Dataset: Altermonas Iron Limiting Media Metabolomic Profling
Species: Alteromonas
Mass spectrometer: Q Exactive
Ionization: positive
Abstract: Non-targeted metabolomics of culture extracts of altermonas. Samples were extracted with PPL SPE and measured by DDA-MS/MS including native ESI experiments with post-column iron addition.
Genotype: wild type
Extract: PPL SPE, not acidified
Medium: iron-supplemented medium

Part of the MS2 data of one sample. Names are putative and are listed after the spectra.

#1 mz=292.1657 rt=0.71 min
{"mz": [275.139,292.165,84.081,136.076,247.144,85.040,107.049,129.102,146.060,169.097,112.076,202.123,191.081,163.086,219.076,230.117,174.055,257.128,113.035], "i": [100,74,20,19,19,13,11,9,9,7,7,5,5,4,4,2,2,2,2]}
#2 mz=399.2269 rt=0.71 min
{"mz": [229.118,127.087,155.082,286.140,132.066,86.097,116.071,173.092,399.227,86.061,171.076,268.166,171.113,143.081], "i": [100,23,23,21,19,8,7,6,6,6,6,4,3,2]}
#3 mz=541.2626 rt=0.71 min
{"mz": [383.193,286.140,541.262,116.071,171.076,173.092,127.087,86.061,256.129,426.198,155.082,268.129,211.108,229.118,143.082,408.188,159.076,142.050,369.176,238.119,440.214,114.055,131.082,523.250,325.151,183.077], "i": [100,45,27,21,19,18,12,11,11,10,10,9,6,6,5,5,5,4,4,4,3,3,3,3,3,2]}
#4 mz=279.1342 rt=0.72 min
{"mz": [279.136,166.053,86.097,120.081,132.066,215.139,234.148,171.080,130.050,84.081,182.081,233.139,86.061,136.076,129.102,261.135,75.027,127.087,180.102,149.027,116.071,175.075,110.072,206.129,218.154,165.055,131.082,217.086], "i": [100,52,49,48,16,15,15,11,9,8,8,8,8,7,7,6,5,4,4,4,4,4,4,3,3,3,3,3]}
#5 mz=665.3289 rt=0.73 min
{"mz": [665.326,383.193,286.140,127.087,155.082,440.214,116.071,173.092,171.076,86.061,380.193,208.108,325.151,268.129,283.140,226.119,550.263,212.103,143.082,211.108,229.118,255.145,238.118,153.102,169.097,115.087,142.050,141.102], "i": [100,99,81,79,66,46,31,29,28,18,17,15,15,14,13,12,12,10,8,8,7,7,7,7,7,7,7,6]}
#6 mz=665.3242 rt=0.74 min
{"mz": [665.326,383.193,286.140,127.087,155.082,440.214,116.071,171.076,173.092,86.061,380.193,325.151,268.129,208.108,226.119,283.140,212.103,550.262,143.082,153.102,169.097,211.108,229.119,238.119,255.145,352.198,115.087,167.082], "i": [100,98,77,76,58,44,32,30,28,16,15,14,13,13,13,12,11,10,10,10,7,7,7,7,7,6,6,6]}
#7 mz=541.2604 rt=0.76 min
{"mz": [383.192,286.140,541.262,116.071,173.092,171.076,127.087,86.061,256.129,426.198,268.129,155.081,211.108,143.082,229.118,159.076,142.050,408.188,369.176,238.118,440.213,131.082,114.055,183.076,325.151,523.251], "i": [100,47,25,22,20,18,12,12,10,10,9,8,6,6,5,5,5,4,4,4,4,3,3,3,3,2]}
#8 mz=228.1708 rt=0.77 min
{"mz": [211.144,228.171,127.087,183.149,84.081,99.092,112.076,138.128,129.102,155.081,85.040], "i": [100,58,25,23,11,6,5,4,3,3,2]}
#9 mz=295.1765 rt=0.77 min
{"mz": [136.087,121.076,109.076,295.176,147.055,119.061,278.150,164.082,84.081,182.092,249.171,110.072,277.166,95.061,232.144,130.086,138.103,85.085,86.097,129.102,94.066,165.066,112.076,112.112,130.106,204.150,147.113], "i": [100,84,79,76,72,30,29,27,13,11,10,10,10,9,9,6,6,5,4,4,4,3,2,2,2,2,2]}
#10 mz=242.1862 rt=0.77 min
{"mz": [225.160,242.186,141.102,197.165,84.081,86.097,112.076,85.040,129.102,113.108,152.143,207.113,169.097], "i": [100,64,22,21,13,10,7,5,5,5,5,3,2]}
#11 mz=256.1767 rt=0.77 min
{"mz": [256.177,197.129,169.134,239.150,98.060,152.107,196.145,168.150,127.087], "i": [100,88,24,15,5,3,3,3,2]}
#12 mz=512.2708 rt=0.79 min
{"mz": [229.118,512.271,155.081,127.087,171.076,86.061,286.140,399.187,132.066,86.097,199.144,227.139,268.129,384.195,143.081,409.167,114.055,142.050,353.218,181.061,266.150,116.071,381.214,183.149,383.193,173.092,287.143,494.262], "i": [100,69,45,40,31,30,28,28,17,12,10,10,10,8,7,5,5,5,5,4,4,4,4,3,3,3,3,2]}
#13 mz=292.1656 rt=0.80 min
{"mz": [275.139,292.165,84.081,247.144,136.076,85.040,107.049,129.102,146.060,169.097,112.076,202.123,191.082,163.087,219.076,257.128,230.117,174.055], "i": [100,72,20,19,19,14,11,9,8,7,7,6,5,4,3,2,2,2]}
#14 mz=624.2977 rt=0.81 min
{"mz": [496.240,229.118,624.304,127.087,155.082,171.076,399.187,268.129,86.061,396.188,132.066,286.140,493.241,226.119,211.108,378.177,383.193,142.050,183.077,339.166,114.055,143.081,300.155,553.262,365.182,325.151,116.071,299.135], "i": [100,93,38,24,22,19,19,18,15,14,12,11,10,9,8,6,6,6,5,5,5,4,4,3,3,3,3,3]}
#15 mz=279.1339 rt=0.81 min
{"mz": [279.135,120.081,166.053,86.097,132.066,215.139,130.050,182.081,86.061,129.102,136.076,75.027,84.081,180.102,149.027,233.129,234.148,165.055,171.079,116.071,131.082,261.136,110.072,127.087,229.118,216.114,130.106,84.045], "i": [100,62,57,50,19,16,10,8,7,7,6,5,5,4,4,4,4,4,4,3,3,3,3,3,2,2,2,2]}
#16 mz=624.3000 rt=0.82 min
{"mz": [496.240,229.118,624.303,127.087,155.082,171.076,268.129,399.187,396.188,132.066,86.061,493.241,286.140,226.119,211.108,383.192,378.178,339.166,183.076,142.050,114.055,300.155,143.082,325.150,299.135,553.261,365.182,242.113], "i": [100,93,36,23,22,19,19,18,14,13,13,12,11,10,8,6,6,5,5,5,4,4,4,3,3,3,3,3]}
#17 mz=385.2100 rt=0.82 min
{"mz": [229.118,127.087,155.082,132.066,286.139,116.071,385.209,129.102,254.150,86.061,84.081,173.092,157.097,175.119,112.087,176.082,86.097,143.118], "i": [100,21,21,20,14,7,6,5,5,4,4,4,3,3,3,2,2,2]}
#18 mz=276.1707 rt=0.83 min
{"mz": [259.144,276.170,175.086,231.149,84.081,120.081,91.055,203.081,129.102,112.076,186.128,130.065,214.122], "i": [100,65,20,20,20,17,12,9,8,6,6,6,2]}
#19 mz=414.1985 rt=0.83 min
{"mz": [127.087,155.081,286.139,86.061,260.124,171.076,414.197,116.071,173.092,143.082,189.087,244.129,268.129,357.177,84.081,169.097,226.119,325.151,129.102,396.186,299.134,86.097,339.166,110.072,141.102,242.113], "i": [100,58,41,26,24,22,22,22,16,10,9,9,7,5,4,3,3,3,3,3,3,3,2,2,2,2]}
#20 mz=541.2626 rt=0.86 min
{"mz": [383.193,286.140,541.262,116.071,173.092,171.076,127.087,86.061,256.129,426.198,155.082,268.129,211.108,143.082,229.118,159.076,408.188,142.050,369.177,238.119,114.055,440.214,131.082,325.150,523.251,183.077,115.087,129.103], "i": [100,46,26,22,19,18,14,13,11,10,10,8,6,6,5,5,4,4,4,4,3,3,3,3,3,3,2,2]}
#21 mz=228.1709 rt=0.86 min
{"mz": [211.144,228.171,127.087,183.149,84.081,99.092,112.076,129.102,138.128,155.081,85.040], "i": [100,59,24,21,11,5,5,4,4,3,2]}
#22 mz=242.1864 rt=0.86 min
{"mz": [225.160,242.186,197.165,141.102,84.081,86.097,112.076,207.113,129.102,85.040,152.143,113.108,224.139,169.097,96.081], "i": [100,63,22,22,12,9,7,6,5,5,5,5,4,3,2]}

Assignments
1 (292.1657): Composition C15H22N3O3+; not identified further. Likely class: Carboxylic acids and derivatives.
2 (399.2269): C18H31N4O6+; most likely C18H30N4O6 as [M+H]+. No structure assigned. Likely class: Polypeptides. Confidence 0.98.
3 (541.2626): C23H37N6O9+; most likely C23H36N6O9 as [M+H]+. No structure assigned. Confidence 0.95.
4 (279.1342): Composition C14H19N2O4+; not identified further. Another ion of the same compound would help confirm this.
5 (665.3289): C29H45N8O10+; most likely C29H44N8O10 as [M+H]+. No structure assigned. Likely class: Polypeptides.
Structure candidates for C29H44N8O10 [M+H]+, most likely first: CC(NC(=O)C1CCCN1C(=O)CN)C(=O)NCC(=O)N1CCCC1C(=O)N1CC(O)CC1C(=O)NCC(=O)N1CCCC1C(=O)O (in silico) (0.15); not listed (0.85)
6 (665.3242): C29H45N8O10+; most likely C29H44N8O10 as [M+H]+. No structure assigned. Likely class: Polypeptides. Confidence 0.97.
Structure candidates for C29H44N8O10 [M+H]+, most likely first: CC(NC(=O)C1CCCN1C(=O)CN)C(=O)NCC(=O)N1CCCC1C(=O)N1CC(O)CC1C(=O)NCC(=O)N1CCCC1C(=O)O (in silico) (0.15); not listed (0.85)
7 (541.2604): C23H37N6O9+; most likely C23H36N6O9 as [M+H]+. No structure assigned. Likely class: Polypeptides. Confidence 0.95.
8 (228.1708): Composition C11H22N3O2+; not identified further. Likely class: Carboxylic acids and derivatives.
Structure candidates for C11H21N3O2 [M+H]+, most likely first: 3-(4-aminobutyl)-6-propan-2-ylpiperazine-2,5-dione, CC(C)C1NC(=O)C(CCCCN)NC1=O (in silico) (0.10); not listed (0.90)
9 (295.1765): C14H23N4O3+; most likely C14H22N4O3 as [M+H]+. No structure assigned. Likely class: Carboxylic acids and derivatives.
10 (242.1862): C12H24N3O2+; most likely C12H23N3O2 as [M+H]+. No structure assigned. Confidence 0.74.
Structure candidates for C12H23N3O2 [M+H]+, most likely first: 3-(4-aminobutyl)-6-(2-methylpropyl)piperazine-2,5-dione, CC(C)CC1NC(=O)C(CCCCN)NC1=O (0.24); 3-(4-aminobutyl)-6-[(2S)-butan-2-yl]piperazine-2,5-dione, CCC(C)C1NC(=O)C(CCCCN)NC1=O (in silico) (0.10); not listed (0.66)
11 (256.1767): Composition C11H22N5O2+; not identified further.
12 (512.2708): C23H38N5O8+; most likely C23H37N5O8 as [M+H]+. No structure assigned.
13 (292.1656): Composition C15H22N3O3+; not identified further. Likely class: Carboxylic acids and derivatives. Confidence 0.99.
14 (624.2977): C27H42N7O10+; most likely C27H41N7O10 as [M+H]+. No structure assigned. Confidence 0.97.
15 (279.1339): Composition C14H19N2O4+; not identified further. Another ion of the same compound would help confirm this.
16 (624.3000): C27H42N7O10+; most likely C27H41N7O10 as [M+H]+. No structure assigned. Confidence 0.97.
17 (385.2100): C17H29N4O6+; most likely C17H28N4O6 as [M+H]+. No structure assigned.
Structure candidates for C17H28N4O6 [M+H]+, most likely first: CC(C)C(N)C(=O)NCC(=O)N1CCCC1C(=O)N1CC(O)CC1C(=O)O (in silico) (0.20); not listed (0.80)
18 (276.1707): Composition C15H22N3O2+; not identified further. Likely class: Carboxylic acids and derivatives. Confidence 1.00.
Structure candidates for C15H21N3O2 [M+H]+, most likely first: 3-(4-aminobutyl)-6-benzylpiperazine-2,5-dione, NCCCCC1NC(=O)C(Cc2ccccc2)NC1=O (0.41); not listed (0.59)
19 (414.1985): C17H28N5O7+; most likely C17H27N5O7 as [M+H]+. No structure assigned. Confidence 0.97.
20 (541.2626): C23H37N6O9+; most likely C23H36N6O9 as [M+H]+. No structure assigned. Likely class: Polypeptides.
21 (228.1709): Composition C11H22N3O2+; not identified further.
22 (242.1864): C12H24N3O2+; most likely C12H23N3O2 as [M+H]+. No structure assigned.
Structure candidates for C12H23N3O2 [M+H]+, most likely first: 3-(4-aminobutyl)-6-(2-methylpropyl)piperazine-2,5-dione, CC(C)CC1NC(=O)C(CCCCN)NC1=O (0.23); 3-(4-aminobutyl)-6-[(2S)-butan-2-yl]piperazine-2,5-dione, CCC(C)C1NC(=O)C(CCCCN)NC1=O (in silico) (0.10); not listed (0.67)
